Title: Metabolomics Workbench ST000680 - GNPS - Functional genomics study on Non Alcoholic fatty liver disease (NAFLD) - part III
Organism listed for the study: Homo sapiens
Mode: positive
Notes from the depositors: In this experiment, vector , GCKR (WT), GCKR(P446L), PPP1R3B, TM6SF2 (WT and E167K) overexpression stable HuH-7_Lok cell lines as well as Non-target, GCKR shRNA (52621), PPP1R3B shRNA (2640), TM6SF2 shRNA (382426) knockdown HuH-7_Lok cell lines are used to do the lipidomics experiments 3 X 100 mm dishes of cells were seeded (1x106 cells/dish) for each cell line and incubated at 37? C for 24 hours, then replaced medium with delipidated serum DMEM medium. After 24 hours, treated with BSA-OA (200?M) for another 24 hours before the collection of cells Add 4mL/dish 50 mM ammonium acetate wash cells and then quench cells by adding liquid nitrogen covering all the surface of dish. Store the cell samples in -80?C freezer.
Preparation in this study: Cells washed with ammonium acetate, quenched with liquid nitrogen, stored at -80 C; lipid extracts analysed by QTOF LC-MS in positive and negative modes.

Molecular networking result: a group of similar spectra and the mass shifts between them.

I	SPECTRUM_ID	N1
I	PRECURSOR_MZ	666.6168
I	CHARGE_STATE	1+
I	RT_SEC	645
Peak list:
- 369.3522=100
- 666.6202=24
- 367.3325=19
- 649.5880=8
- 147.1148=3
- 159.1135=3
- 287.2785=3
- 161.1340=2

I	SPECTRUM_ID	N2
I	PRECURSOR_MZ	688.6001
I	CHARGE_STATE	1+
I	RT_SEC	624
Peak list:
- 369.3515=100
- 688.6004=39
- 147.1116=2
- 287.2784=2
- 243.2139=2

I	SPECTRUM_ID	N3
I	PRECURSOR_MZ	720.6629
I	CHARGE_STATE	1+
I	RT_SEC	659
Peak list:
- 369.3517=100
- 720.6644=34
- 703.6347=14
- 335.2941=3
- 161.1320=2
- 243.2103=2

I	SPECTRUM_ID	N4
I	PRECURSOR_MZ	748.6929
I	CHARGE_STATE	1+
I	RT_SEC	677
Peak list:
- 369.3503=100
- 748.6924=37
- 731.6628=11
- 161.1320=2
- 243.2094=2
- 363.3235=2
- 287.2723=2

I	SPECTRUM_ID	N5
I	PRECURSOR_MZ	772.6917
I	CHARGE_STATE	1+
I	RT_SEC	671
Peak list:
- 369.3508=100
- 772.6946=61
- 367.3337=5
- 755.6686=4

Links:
N4 - N3: 28.0300 (+C2H4)
N5 - N3: 52.0288 (+C4H4)
N3 - N1: 54.0461 (+C4H6)
N3 - N2: 32.0628 (+C2H8)

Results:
N3: Level 3: CE 22:3 | C49H82O2 | [M+NH4]+.
N4: Lipid: CE 24:3 (C51H86O2, [M+NH4]+).
N5: Fragments: 755.6686 C53H87O2+, 369.3508 C27H45+, 367.3337 C27H43+. Ion formula C53H90NO2+; adduct and structure open. Likely class: Steroids and steroid derivatives.
N1: CE 18:2, C45H76O2, [M+NH4]+; cholesteryl ester by its class-specific fragments.
N2: Lipid: CE 20:5 (C47H74O2, [M+NH4]+).
